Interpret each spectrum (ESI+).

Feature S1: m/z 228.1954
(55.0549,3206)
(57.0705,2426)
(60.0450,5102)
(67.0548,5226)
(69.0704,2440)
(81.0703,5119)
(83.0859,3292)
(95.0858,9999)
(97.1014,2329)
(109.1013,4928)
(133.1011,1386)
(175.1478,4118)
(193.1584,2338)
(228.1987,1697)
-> Composition C13H26NO2+; not identified further. RT = 2.6 min.
Peaks:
- 55.0549: C4H7+
- 57.0705: C4H9+
- 60.0450: C2H6NO+
- 67.0548: C5H7+
- 69.0704: C5H9+
- 81.0703: C6H9+
- 83.0859: C6H11+
- 95.0858: C7H11+
- 97.1014: C7H13+
- 109.1013: C8H13+
- 175.1478: C13H19+ (loss of 2 H2O + NH3)
- 193.1584: C13H21O+ (loss of H2O + NH3)
- 228.1987: C13H26NO2+ (precursor)

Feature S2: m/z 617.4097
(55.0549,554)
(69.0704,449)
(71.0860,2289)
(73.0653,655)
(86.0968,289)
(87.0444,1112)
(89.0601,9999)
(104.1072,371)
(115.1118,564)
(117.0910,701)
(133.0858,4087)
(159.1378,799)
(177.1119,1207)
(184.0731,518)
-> Composition C29H61O13+; not identified further. RT = 2.5 min.
Peaks:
- 55.0549: C4H7+
- 69.0704: C5H9+
- 71.0860: C5H11+
- 73.0653: C4H9O+
- 87.0444: C4H7O2+
- 89.0601: C4H9O2+
- 115.1118: C7H15O+
- 117.0910: C6H13O2+
- 159.1378: C9H19O2+

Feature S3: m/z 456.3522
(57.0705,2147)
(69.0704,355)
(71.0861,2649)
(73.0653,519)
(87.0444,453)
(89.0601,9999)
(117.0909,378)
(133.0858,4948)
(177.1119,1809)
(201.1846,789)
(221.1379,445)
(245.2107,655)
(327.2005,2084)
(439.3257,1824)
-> C22H50NO8+; most likely C22H46O8 as [M+NH4]+. No structure assigned. RT = 2.7 min.
Chance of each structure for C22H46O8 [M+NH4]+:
- 0.47 CCCCCCCCOCCOCCOCCOCCOCCOCCOCCO
- 0.09 CCCCC(CC)COCCOCCOCCOCCOCCOCCOCCO
- 0.44 not listed
Peaks:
- 57.0705: C4H9+
- 71.0861: C5H11+
- 73.0653: C4H9O+
- 87.0444: C4H7O2+
- 89.0601: C4H9O2+
- 201.1846: C12H25O2+
- 221.1379: C10H21O5+
- 245.2107: C14H29O3+
- 327.2005: C14H31O8+
- 439.3257: C22H47O8+ (loss of NH3)

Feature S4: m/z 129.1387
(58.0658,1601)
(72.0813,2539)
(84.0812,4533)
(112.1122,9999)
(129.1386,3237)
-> C7H17N2+; most likely C7H16N2 as [M+H]+. No structure assigned. Likely class: Organonitrogen compounds. RT = 2.4 min.
Chance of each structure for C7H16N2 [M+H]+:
- 0.23 3-pyrrolidin-1-ylpropan-1-amine, NCCCN1CCCC1
- 0.77 not listed
Peaks:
- 58.0658: C3H8N+ (loss of C4H9N)
- 72.0813: C4H10N+ (loss of C3H7N)
- 84.0812: C5H10N+ (loss of C2H7N)
- 112.1122: C7H14N+ (loss of NH3)
- 129.1386: C7H17N2+ (precursor)

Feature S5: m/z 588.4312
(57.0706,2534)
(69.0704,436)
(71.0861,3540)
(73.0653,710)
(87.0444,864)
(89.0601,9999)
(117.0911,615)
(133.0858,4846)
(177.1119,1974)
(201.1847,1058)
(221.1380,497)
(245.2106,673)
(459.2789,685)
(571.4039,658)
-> C28H62NO11+; most likely C28H58O11 as [M+NH4]+. No structure assigned. RT = 2.7 min.
Chance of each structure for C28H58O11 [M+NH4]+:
- 0.43 CCCCCCCCOCCOCCOCCOCCOCCOCCOCCOCCOCCOCCO
- 0.57 not listed
Peaks:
- 57.0706: C4H9+
- 69.0704: C5H9+
- 71.0861: C5H11+
- 73.0653: C4H9O+
- 87.0444: C4H7O2+
- 89.0601: C4H9O2+
- 117.0911: C6H13O2+
- 201.1847: C12H25O2+
- 221.1380: C10H21O5+
- 245.2106: C14H29O3+
- 459.2789: C20H43O11+
- 571.4039: C28H59O11+ (loss of NH3)

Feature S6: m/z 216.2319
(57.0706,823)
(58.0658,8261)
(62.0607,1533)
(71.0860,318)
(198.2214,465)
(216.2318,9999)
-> C13H30NO+; most likely C13H29NO as [M+H]+. No structure assigned. RT = 2.6 min.
Peaks:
- 57.0706: C4H9+
- 58.0658: C3H8N+
- 62.0607: C2H8NO+
- 198.2214: C13H28N+ (loss of H2O)
- 216.2318: C13H30NO+ (precursor)

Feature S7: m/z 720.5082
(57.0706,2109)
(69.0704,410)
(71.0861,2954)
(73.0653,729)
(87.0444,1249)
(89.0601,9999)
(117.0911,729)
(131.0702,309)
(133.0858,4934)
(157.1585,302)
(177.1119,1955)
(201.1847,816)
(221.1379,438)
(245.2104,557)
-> C34H74NO14+; most likely C34H70O14 as [M+NH4]+. No structure assigned. RT = 2.7 min.
Chance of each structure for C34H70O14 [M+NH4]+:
- 0.43 CCCCCCCCOCCOCCOCCOCCOCCOCCOCCOCCOCCOCCOCCOCCOCCO
- 0.57 not listed
Peaks:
- 57.0706: C4H9+
- 69.0704: C5H9+
- 71.0861: C5H11+
- 73.0653: C4H9O+
- 87.0444: C4H7O2+
- 89.0601: C4H9O2+
- 117.0911: C6H13O2+
- 201.1847: C12H25O2+
- 221.1379: C10H21O5+
- 245.2104: C14H29O3+

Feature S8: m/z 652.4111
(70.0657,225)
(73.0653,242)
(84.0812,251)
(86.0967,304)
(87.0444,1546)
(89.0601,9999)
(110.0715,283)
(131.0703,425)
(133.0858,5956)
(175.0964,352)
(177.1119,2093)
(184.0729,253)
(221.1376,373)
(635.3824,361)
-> C28H58O15, [M+NH4]+: HO-PEG14-OH or an isomer (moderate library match). C(COCCO)OCCOCCOCCOCCOCCOCCOCCOCCOCCOCCOCCOCCO. RT = 2.4 min.
Peaks:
- 73.0653: C4H9O+
- 87.0444: C4H7O2+
- 89.0601: C4H9O2+
- 131.0703: C6H11O3+
- 175.0964: C8H15O4+
- 221.1376: C10H21O5+

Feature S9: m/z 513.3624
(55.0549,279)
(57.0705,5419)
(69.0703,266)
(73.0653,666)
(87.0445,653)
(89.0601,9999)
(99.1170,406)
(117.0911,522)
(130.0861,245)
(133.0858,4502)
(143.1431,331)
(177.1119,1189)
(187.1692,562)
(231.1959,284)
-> Composition C25H53O10+; not identified further. Another ion of the same compound would help confirm this. RT = 2.7 min.
Peaks:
- 57.0705: C4H9+
- 73.0653: C4H9O+
- 87.0445: C4H7O2+
- 89.0601: C4H9O2+
- 99.1170: C7H15+
- 117.0911: C6H13O2+
- 187.1692: C11H23O2+

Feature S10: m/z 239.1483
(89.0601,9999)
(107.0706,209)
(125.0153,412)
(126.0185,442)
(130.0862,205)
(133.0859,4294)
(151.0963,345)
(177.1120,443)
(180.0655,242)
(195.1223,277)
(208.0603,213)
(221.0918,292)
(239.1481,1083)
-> Composition C10H23O6+; not identified further. Likely class: Organooxygen compounds. May be an in-source fragment. RT = 2.7 min.
Peaks:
- 89.0601: C4H9O2+
- 239.1481: C10H23O6+ (precursor)

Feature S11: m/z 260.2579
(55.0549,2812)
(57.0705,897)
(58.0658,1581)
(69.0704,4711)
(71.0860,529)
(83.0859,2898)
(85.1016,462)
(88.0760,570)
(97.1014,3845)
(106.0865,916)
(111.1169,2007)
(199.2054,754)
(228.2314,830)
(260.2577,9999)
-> Composition C15H34NO2+; not identified further. RT = 2.6 min.
Peaks:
- 55.0549: C4H7+
- 57.0705: C4H9+
- 58.0658: C3H8N+
- 69.0704: C5H9+
- 71.0860: C5H11+
- 83.0859: C6H11+
- 85.1016: C6H13+
- 88.0760: C4H10NO+
- 97.1014: C7H13+
- 106.0865: C4H12NO2+
- 111.1169: C8H15+
- 199.2054: C13H27O+ (loss of C2H7NO)
- 228.2314: C14H30NO+ (loss of CH4O)
- 260.2577: C15H34NO2+ (precursor)

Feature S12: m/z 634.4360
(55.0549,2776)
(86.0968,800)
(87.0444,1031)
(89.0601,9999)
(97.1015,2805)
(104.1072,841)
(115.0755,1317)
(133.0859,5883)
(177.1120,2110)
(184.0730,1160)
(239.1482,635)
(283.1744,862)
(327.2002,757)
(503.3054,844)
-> C29H64NO13+; most likely C29H60O13 as [M+NH4]+. No structure assigned. RT = 2.4 min.
Chance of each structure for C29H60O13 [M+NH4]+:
- 0.12 CCCCCC(O)COCCOCCOCCOCCOCCOCCOCCOCCOCCOCCOCCO (in silico)
- 0.88 not listed
Peaks:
- 55.0549: C4H7+
- 87.0444: C4H7O2+
- 89.0601: C4H9O2+
- 97.1015: C7H13+
- 115.0755: C6H11O2+
- 184.0730: C9H12O4+•
- 239.1482: C10H23O6+
- 283.1744: C12H27O7+
- 327.2002: C14H31O8+
- 503.3054: C22H47O12+

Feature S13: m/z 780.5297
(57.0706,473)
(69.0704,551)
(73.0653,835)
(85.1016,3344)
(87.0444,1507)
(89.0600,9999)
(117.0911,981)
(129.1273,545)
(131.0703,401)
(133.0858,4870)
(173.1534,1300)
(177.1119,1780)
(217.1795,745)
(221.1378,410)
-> C36H78NO16+; most likely C36H74O16 as [M+NH4]+. No structure assigned. RT = 2.6 min.
Chance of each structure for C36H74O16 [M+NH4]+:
- 0.48 CCCCCCOCCOCCOCCOCCOCCOCCOCCOCCOCCOCCOCCOCCOCCOCCOCCO
- 0.52 not listed
Peaks:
- 57.0706: C4H9+
- 69.0704: C5H9+
- 73.0653: C4H9O+
- 85.1016: C6H13+
- 87.0444: C4H7O2+
- 89.0600: C4H9O2+
- 117.0911: C6H13O2+
- 129.1273: C8H17O+
- 131.0703: C6H11O3+
- 173.1534: C10H21O2+
- 217.1795: C12H25O3+
- 221.1378: C10H21O5+

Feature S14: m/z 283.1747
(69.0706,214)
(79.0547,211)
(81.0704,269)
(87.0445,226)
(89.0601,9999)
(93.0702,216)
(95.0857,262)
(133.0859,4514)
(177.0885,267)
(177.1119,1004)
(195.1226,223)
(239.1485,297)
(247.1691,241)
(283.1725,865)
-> [M+H]+ of Hexaethylene glycol (C12H26O7); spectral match. OCCOCCOCCOCCOCCOCCO. RT = 2.5 min.
Peaks:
- 87.0445: C4H7O2+
- 89.0601: C4H9O2+
- 195.1226: C8H19O5+ (loss of C4H8O2)
- 239.1485: C10H23O6+ (loss of C2H4O)
- 283.1725: C12H27O7+ (precursor)

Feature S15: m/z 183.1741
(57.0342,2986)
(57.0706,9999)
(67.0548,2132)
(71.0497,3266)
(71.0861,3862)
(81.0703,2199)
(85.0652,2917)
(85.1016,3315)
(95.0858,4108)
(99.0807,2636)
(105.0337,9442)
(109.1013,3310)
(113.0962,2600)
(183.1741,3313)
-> Composition C12H23O+; not identified further. RT = 2.7 min.
Peaks:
- 57.0342: C3H5O+
- 57.0706: C4H9+
- 67.0548: C5H7+
- 71.0497: C4H7O+
- 71.0861: C5H11+
- 81.0703: C6H9+
- 85.0652: C5H9O+ (loss of C7H14)
- 85.1016: C6H13+ (loss of C6H10O)
- 95.0858: C7H11+ (loss of C5H12O)
- 99.0807: C6H11O+ (loss of C6H12)
- 109.1013: C8H13+ (loss of C4H10O)
- 113.0962: C7H13O+ (loss of C5H10)
- 183.1741: C12H23O+ (precursor)

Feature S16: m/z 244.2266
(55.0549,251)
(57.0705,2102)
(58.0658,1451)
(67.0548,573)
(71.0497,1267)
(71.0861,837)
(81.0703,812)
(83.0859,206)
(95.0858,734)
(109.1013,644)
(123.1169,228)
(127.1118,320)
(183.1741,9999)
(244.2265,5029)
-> C14H30NO2+; most likely C14H29NO2 as [M+H]+. No structure assigned. RT = 2.6 min.
Peaks:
- 57.0705: C4H9+
- 58.0658: C3H8N+
- 67.0548: C5H7+
- 71.0497: C4H7O+
- 71.0861: C5H11+
- 81.0703: C6H9+
- 95.0858: C7H11+
- 109.1013: C8H13+
- 183.1741: C12H23O+ (loss of C2H7NO)
- 244.2265: C14H30NO2+ (precursor)

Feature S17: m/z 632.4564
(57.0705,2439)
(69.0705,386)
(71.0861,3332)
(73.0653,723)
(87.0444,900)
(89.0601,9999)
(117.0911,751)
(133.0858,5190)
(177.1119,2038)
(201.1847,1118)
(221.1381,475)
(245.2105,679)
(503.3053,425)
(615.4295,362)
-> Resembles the [M+NH4]+ spectrum of Polidocanol (CCCCCCCCCCCCOCCOCCOCCOCCOCCOCCOCCOCCOCCO, m/z 600.4681); the precursor differs by +O2. That gives C30H62O12 ([M+NH4]+). Likely change: two more oxygens. Treat the relationship as a lead only. RT = 2.7 min.
Peaks:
- 57.0705: C4H9+
- 69.0705: C5H9+
- 71.0861: C5H11+
- 73.0653: C4H9O+
- 87.0444: C4H7O2+
- 89.0601: C4H9O2+
- 117.0911: C6H13O2+
- 201.1847: C12H25O2+
- 221.1381: C10H21O5+
- 245.2105: C14H29O3+
- 615.4295: C30H63O12+ (loss of NH3)

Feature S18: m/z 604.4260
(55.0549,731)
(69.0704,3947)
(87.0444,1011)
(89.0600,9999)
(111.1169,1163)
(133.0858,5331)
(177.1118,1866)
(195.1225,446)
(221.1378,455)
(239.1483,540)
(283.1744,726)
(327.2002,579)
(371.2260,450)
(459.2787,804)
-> C28H62NO12+; most likely C28H58O12 as [M+NH4]+. No structure assigned. RT = 2.4 min.
Chance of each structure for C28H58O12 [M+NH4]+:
- 0.17 CCCCCCC(O)COCCOCCOCCOCCOCCOCCOCCOCCOCCOCCO (in silico)
- 0.83 not listed
Peaks:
- 55.0549: C4H7+
- 69.0704: C5H9+
- 87.0444: C4H7O2+
- 89.0600: C4H9O2+
- 111.1169: C8H15+
- 195.1225: C8H19O5+
- 221.1378: C10H21O5+
- 239.1483: C10H23O6+
- 283.1744: C12H27O7+
- 459.2787: C20H43O11+

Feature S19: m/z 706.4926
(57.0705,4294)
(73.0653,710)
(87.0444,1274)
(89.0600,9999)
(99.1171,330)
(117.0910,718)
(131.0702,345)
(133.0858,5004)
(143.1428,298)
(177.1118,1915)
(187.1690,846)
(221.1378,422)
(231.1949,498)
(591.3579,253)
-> C33H72NO14+; most likely C33H68O14 as [M+NH4]+. No structure assigned. RT = 2.6 min.
Chance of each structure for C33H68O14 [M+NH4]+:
- 0.19 CCCCCCCOCCOCCOCCOCCOCCOCCOCCOCCOCCOCCOCCOCCOCCO (in silico)
- 0.81 not listed
Peaks:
- 57.0705: C4H9+
- 73.0653: C4H9O+
- 87.0444: C4H7O2+
- 89.0600: C4H9O2+
- 117.0910: C6H13O2+
- 187.1690: C11H23O2+
- 221.1378: C10H21O5+
- 231.1949: C13H27O3+

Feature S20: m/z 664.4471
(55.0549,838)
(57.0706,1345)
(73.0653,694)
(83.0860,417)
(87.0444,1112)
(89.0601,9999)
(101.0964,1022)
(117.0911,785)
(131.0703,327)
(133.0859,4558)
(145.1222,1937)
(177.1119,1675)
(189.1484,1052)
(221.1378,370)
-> C30H66NO14+; most likely C30H62O14 as [M+NH4]+. No structure assigned. RT = 2.5 min.
Chance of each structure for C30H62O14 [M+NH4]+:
- 0.19 CCCCOCCOCCOCCOCCOCCOCCOCCOCCOCCOCCOCCOCCOCCO (in silico)
- 0.05 CC(C)COCCOCCOCCOCCOCCOCCOCCOCCOCCOCCOCCOCCOCCO
- 0.76 not listed
Peaks:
- 55.0549: C4H7+
- 57.0706: C4H9+
- 73.0653: C4H9O+
- 83.0860: C6H11+
- 87.0444: C4H7O2+
- 89.0601: C4H9O2+
- 101.0964: C6H13O+
- 117.0911: C6H13O2+
- 145.1222: C8H17O2+
- 189.1484: C10H21O3+

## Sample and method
Sample origin: Mus musculus infected with Trypanosoma cruzi
MS platform: q-exactive plus
Study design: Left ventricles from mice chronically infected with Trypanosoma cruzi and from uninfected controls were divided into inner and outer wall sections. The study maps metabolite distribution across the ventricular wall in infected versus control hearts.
Material: left ventricle, inner wall
Treatment: Trypanosoma cruzi infection
Health: chronic Chagas disease
Project: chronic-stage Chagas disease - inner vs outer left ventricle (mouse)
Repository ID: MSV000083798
